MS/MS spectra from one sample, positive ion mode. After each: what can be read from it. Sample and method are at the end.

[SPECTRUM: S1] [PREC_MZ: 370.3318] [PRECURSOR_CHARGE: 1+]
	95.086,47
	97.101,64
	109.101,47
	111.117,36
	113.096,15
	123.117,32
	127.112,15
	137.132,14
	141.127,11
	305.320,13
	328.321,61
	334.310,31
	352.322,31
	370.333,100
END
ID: C22H44NO3+; most likely C22H43NO3 as [M+H]+. No structure assigned. Confidence 0.95. Retention 2001 s.
Peak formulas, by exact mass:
- 370.333 = C22H44NO3+ (precursor)
- 352.322 = C22H42NO2+ (H2O lost)
- 334.310 = C22H40NO+ (2 H2O lost)
- 328.321 = C20H42NO2+ (C2H2O lost)
- 141.127 = C9H17O+
- 137.132 = C10H17+
- 127.112 = C8H15O+
- 123.117 = C9H15+
- 113.096 = C7H13O+
- 111.117 = C8H15+
- 109.101 = C8H13+
- 97.101 = C7H13+
- 95.086 = C7H11+

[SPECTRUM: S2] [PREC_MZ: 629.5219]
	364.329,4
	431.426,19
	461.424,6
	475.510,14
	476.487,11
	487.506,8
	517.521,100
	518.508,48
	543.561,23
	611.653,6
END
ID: Not annotated. Retention 2008 s.

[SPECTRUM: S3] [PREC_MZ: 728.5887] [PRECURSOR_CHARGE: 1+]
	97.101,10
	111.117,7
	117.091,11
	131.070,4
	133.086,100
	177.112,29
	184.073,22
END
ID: C38H82NO11+; most likely C38H78O11 as [M+NH4]+. No structure assigned. Confidence 0.95. Retention 1963 s.
Chance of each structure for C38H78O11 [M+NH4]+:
- CCCCCCCCCCCCCCCCCCOCCOCCOCCOCCOCCOCCOCCOCCOCCOCCO (61%)
- something else (39%)
Peak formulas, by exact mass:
- 184.073 = C9H12O4+•
- 131.070 = C6H11O3+
- 117.091 = C6H13O2+
- 111.117 = C8H15+
- 97.101 = C7H13+

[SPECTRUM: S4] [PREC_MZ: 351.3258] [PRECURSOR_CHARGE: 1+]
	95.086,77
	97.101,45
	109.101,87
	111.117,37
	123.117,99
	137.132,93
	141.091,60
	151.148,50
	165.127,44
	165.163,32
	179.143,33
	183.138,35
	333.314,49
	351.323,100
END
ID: Composition C23H43O2+; not identified further. Confidence 0.98. Retention 1982 s.
Peak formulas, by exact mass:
- 351.323 = C23H43O2+ (precursor)
- 333.314 = C23H41O+ (H2O lost)
- 183.138 = C11H19O2+
- 179.143 = C12H19O+
- 165.163 = C12H21+
- 165.127 = C11H17O+
- 151.148 = C11H19+
- 141.091 = C8H13O2+
- 137.132 = C10H17+
- 123.117 = C9H15+
- 111.117 = C8H15+
- 109.101 = C8H13+
- 97.101 = C7H13+
- 95.086 = C7H11+

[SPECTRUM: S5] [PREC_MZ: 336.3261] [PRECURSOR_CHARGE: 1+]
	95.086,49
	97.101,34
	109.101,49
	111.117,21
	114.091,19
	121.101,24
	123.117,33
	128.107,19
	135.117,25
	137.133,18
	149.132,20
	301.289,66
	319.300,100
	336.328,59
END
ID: Composition C22H42NO+; not identified further. Confidence 0.98. Retention 1914 s.
Peak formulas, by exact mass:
- 336.328 = C22H42NO+ (precursor)
- 319.300 = C22H39O+ (NH3 lost)
- 301.289 = C22H37+ (H2O + NH3 lost)
- 149.132 = C11H17+
- 137.133 = C10H17+
- 135.117 = C10H15+
- 128.107 = C7H14NO+
- 123.117 = C9H15+
- 121.101 = C9H13+
- 114.091 = C6H12NO+
- 111.117 = C8H15+
- 109.101 = C8H13+
- 97.101 = C7H13+
- 95.086 = C7H11+

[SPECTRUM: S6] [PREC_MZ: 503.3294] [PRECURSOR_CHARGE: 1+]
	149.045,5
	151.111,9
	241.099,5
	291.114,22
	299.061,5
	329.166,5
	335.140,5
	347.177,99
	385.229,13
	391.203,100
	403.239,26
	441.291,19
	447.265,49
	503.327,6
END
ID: C30H48O4P+; most likely C30H47O4P as [M+H]+. No structure assigned. Confidence 0.95. Retention 1998 s.
Chance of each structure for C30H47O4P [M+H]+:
- bis(2,4-ditert-butylphenyl) 2-hydroxyethyl phosphite, CC(C)(C)c1ccc(OP(OCCO)Oc2ccc(C(C)(C)C)cc2C(C)(C)C)c(C(C)(C)C)c1 (29%)
- something else (71%)
Peak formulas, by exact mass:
- 503.327 = C30H48O4P+ (precursor)
- 447.265 = C26H40O4P+ (C4H8 lost)
- 403.239 = C24H36O3P+
- 391.203 = C22H32O4P+
- 347.177 = C20H28O3P+
- 335.140 = C18H24O4P+
- 291.114 = C16H20O3P+
- 241.099 = C12H18O3P+
- 151.111 = C10H15O+

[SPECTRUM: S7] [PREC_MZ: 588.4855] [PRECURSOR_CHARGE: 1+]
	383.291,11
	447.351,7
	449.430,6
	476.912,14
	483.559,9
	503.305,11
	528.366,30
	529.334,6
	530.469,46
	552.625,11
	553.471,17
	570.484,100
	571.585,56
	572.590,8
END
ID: No confident match or formula. Retention 1982 s.

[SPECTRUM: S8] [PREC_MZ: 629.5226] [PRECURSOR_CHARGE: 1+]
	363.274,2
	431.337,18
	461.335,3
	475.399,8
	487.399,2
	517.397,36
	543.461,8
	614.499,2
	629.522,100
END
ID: Unknown. Retention 2072 s.

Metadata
Organism or sample type: Homo sapiens
Instrument: LTQ Orbitrap Velos
Study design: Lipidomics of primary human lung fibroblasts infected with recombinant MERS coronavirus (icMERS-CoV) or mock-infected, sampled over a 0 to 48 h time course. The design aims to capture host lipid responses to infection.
This injection: material: primary lung fibroblasts; time: 36 h; treatment: mock infection (control); method: lipidomics LC-MS/MS, HSST3 column, positive mode
Study: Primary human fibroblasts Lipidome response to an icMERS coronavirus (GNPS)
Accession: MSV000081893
